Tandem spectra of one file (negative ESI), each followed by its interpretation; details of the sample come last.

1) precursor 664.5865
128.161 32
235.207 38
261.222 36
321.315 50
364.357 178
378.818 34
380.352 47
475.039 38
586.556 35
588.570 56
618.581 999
Composition C41H78NO5-; not identified further. Class: Fatty Acyls. (p = 1.00). RT = 565 s Energy setting: 35.
Annotated peaks: m/z 321.315 C22H41O-; m/z 364.357 C24H46NO-; m/z 380.352 C24H46NO2-; m/z 588.570 C39H74NO2- loss of C2H4O3; m/z 618.581 C40H76NO3- loss of CH2O2

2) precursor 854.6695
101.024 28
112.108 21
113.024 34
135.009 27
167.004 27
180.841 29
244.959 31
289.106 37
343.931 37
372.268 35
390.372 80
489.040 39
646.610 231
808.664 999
Composition C49H92NO10-; not identified further. (p = 1.00). RT = 555 s Energy setting: 35.
Annotated peaks: m/z 390.372 C26H48NO-; m/z 646.610 C42H80NO3-; m/z 808.664 C48H90NO8- loss of CH2O2

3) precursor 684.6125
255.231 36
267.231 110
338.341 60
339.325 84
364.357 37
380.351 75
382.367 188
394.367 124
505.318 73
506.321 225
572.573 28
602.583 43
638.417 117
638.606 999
Composition C41H82NO6-; not identified further. (p = 1.00). RT = 576 s Energy setting: 35.
Annotated peaks: m/z 267.231 C17H31O2-; m/z 338.341 C22H44NO-; m/z 339.325 C22H43O2-; m/z 380.351 C24H46NO2-; m/z 382.367 C24H48NO2-; m/z 394.367 C25H48NO2-; m/z 602.583 C40H76NO2- loss of CH6O4; m/z 638.606 C40H80NO4- loss of CH2O2

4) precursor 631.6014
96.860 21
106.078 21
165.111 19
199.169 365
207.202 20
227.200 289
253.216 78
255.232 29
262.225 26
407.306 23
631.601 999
C42H79O3- fits the precursor and fragments; [M-H]- of C42H80O3. Structure not assigned. RT = 583 s Energy setting: 35.
Annotated peaks: m/z 199.169 C12H23O2-; m/z 227.200 C14H27O2-; m/z 253.216 C16H29O2-; m/z 255.232 C16H31O2-; m/z 631.601 precursor

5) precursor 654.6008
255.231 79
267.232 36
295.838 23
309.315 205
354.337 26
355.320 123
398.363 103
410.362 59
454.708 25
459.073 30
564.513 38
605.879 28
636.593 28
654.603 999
C40H80NO5-; most likely C40H81NO5 as [M-H]-. No structure assigned. (p = 0.95). RT = 559 s Energy setting: 35.
Annotated peaks: m/z 255.231 C16H31O2-; m/z 267.232 C17H31O2-; m/z 309.315 C21H41O-; m/z 355.320 C22H43O3-; m/z 398.363 C24H48NO3-; m/z 410.362 C25H48NO3-; m/z 654.603 precursor

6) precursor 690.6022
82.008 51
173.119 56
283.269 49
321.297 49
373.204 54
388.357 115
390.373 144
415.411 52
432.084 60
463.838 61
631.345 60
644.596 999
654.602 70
Composition C43H80NO5-; not identified further. (p = 1.00). RT = 568 s Energy setting: 35.
Annotated peaks: m/z 388.357 C26H46NO-; m/z 390.373 C26H48NO-; m/z 644.596 C42H78NO3- loss of CH2O2

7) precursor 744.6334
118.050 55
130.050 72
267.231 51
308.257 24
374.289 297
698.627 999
Composition C43H86NO8-; not identified further. (p = 0.99). RT = 570 s Energy setting: 35.
Annotated peaks: m/z 118.050 C4H8NO3-; m/z 130.050 C5H8NO3-; m/z 267.231 C17H31O2-; m/z 374.289 C20H40NO5-; m/z 698.627 C42H84NO6- loss of CH2O2

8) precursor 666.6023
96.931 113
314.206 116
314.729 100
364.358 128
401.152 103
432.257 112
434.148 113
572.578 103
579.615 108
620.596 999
Composition C41H80NO5-; not identified further. (p = 0.96). RT = 584 s Energy setting: 35.
Annotated peaks: m/z 620.596 C40H78NO3- loss of CH2O2

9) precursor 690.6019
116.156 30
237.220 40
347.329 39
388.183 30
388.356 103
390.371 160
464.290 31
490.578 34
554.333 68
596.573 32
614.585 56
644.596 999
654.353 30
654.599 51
Composition C43H80NO5-; not identified further. (p = 1.00). RT = 565 s Energy setting: 35.
Annotated peaks: m/z 237.220 C16H29O-; m/z 388.356 C26H46NO-; m/z 390.371 C26H48NO-; m/z 614.585 C41H76NO2- loss of C2H4O3; m/z 644.596 C42H78NO3- loss of CH2O2

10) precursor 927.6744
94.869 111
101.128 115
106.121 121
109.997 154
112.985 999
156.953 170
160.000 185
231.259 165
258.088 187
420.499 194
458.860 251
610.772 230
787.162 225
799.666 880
Composition C49H97N2NaO10P-; not identified further. Another ion of the same compound would help confirm this. (p = 0.97). RT = 583 s Energy setting: 35.
Annotated peaks: m/z 112.985 C2H2NaO4-; m/z 156.953 CH2O7P-; m/z 160.000 C5H4O6-•; m/z 258.088 C15H14O4-•; m/z 799.666 C46H92N2O6P- loss of C3H5NaO4

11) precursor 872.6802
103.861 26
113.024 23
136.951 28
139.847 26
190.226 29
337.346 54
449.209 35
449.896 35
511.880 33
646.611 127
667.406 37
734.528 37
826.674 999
Composition C49H94NO11-; not identified further. (p = 1.00). RT = 577 s Energy setting: 35.
Annotated peaks: m/z 337.346 C23H45O-; m/z 646.611 C42H80NO3-; m/z 826.674 C48H92NO9- loss of CH2O2

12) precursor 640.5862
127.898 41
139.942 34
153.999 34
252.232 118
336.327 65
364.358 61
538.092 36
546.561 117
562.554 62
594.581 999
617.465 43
Composition C39H78NO5-; not identified further. (p = 1.00). RT = 573 s Energy setting: 35.
Annotated peaks: m/z 252.232 C16H30NO-; m/z 546.561 C37H72NO- loss of C2H6O4; m/z 562.554 C37H72NO2- loss of C2H6O3; m/z 594.581 C38H76NO3- loss of CH2O2

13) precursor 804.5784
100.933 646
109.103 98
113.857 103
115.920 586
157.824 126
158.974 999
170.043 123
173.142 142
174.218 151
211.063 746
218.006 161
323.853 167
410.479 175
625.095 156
No confident match or formula. RT = 558 s Energy setting: 35.

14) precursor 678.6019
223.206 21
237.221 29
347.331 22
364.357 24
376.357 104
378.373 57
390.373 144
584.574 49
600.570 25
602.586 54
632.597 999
Composition C42H80NO5-; not identified further. (p = 1.00). RT = 578 s Energy setting: 35.
Annotated peaks: m/z 376.357 C25H46NO-; m/z 378.373 C25H48NO-; m/z 390.373 C26H48NO-; m/z 584.574 C40H74NO- loss of C2H6O4; m/z 602.586 C40H76NO2- loss of C2H4O3; m/z 632.597 C41H78NO3- loss of CH2O2

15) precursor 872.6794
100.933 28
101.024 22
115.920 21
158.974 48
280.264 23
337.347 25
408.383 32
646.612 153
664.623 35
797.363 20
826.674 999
Composition C49H94NO11-; not identified further. (p = 1.00). RT = 583 s Energy setting: 35.
Annotated peaks: m/z 646.612 C42H80NO3-; m/z 826.674 C48H92NO9- loss of CH2O2

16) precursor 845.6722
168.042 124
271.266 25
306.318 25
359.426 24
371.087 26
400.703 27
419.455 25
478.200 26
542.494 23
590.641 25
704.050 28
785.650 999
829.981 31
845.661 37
[M+HCOO]- of SM 41:1;O2, C46H93N2O6P (rule-based lipid annotation). Only the total of carbons and double bonds is known. RT = 558 s Energy setting: 35.
Annotated peaks: m/z 168.042 C4H11NO4P-; m/z 785.650 C45H90N2O6P- loss of C2H4O2; m/z 845.661 precursor

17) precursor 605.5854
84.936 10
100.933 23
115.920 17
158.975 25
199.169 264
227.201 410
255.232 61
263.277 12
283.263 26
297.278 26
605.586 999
Level 4: C40H78O3 | [M-H]-. RT = 585 s Energy setting: 35.
Annotated peaks: m/z 199.169 C12H23O2-; m/z 227.201 C14H27O2-; m/z 255.232 C16H31O2-; m/z 283.263 C18H35O2-; m/z 297.278 C19H37O2-; m/z 605.586 precursor

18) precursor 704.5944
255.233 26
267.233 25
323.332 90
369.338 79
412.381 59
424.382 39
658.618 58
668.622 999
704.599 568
Unassigned. RT = 579 s Energy setting: 35.

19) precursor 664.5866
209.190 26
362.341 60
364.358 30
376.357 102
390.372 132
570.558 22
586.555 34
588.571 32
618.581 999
Composition C41H78NO5-; not identified further. (p = 1.00). RT = 556 s Energy setting: 35.
Annotated peaks: m/z 362.341 C24H44NO-; m/z 376.357 C25H46NO-; m/z 390.372 C26H48NO-; m/z 618.581 C40H76NO3- loss of CH2O2

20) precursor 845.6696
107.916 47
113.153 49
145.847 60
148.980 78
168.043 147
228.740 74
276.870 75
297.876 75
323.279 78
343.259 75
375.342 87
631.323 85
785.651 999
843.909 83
sphingomyelin; SM 41:1;O2; C46H93N2O6P; [M+HCOO]-. Only the total of carbons and double bonds is known. RT = 568 s Energy setting: 35.
Annotated peaks: m/z 168.043 C4H11NO4P-; m/z 343.259 C18H35N2O4-; m/z 785.651 C45H90N2O6P- loss of C2H4O2

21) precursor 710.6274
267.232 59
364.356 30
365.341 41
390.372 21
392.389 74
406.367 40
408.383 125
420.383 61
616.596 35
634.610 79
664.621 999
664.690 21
Composition C43H84NO6-; not identified further. (p = 1.00). RT = 573 s Energy setting: 35.
Annotated peaks: m/z 267.232 C17H31O2-; m/z 365.341 C24H45O2-; m/z 392.389 C26H50NO-; m/z 406.367 C26H48NO2-; m/z 408.383 C26H50NO2-; m/z 420.383 C27H50NO2-; m/z 634.610 C41H80NO3- loss of C2H4O3; m/z 664.621 C42H82NO4- loss of CH2O2

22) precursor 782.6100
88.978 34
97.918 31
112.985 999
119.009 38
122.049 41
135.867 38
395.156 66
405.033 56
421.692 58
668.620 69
Composition C43H85NNaO9-; not identified further. Another ion of the same compound would help confirm this. (p = 0.96). RT = 574 s Energy setting: 35.
Annotated peaks: m/z 112.985 C2H2NaO4-

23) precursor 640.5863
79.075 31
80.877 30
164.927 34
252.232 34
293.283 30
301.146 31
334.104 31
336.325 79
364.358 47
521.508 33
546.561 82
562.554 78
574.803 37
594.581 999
Composition C39H78NO5-; not identified further. (p = 1.00). RT = 570 s Energy setting: 35.
Annotated peaks: m/z 336.325 C22H42NO-; m/z 546.561 C37H72NO- loss of C2H6O4; m/z 562.554 C37H72NO2- loss of C2H6O3; m/z 594.581 C38H76NO3- loss of CH2O2

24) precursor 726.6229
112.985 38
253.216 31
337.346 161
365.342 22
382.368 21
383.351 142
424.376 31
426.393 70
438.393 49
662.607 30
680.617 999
Composition C43H84NO7-; not identified further. (p = 1.00). RT = 580 s Energy setting: 35.
Annotated peaks: m/z 337.346 C23H45O-; m/z 383.351 C24H47O3-; m/z 426.393 C26H52NO3-; m/z 438.393 C27H52NO3-; m/z 680.617 C42H82NO5- loss of CH2O2

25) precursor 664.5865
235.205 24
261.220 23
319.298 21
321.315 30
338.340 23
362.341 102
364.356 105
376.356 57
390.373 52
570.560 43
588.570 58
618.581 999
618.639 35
Composition C41H78NO5-; not identified further. (p = 1.00). RT = 559 s Energy setting: 35.
Annotated peaks: m/z 362.341 C24H44NO-; m/z 364.356 C24H46NO-; m/z 376.356 C25H46NO-; m/z 390.373 C26H48NO-; m/z 570.560 C39H72NO- loss of C2H6O4; m/z 588.570 C39H74NO2- loss of C2H4O3; m/z 618.581 C40H76NO3- loss of CH2O2

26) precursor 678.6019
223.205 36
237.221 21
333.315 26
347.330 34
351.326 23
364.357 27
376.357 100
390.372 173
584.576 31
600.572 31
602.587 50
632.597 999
Composition C42H80NO5-; not identified further. (p = 1.00). RT = 575 s Energy setting: 35.
Annotated peaks: m/z 376.357 C25H46NO-; m/z 390.372 C26H48NO-; m/z 632.597 C41H78NO3- loss of CH2O2

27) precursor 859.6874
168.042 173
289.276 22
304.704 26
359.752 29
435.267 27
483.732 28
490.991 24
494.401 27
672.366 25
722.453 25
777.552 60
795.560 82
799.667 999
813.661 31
[M+HCOO]- of SM 42:1;O2, C47H95N2O6P (rule-based lipid annotation). Sum composition; the individual chains are not resolved. RT = 555 s Energy setting: 35.
Annotated peaks: m/z 168.042 C4H11NO4P-; m/z 799.667 C46H92N2O6P- loss of C2H4O2

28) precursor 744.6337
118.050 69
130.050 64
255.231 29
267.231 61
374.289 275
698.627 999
Composition C43H86NO8-; not identified further. (p = 0.99). RT = 563 s Energy setting: 35.
Annotated peaks: m/z 118.050 C4H8NO3-; m/z 130.050 C5H8NO3-; m/z 267.231 C17H31O2-; m/z 374.289 C20H40NO5-; m/z 698.627 C42H84NO6- loss of CH2O2

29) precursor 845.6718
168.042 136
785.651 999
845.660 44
Fragments are those of a sphingomyelin. Mass fits SM 41:1;O2, C46H93N2O6P, as [M+HCOO]-. RT = 565 s Energy setting: 35.
Annotated peaks: m/z 168.042 C4H11NO4P-; m/z 785.651 C45H90N2O6P- loss of C2H4O2

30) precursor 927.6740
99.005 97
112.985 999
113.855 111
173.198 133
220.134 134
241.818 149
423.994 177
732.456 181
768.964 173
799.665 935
Composition C49H97N2NaO10P-; not identified further. Another ion of the same compound would help confirm this. (p = 0.96). RT = 577 s Energy setting: 35.
Annotated peaks: m/z 112.985 C2H2NaO4-

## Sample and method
Species: Homo sapiens
Instrument: Obitrap ID-X Tribrid
Decomposition stage: Skeletonised
Material: tibial bone
Clinical group: deceased body donor
Method: HILIC, negative ESI, metabolomics
Time: 872 days post-mortem
Study: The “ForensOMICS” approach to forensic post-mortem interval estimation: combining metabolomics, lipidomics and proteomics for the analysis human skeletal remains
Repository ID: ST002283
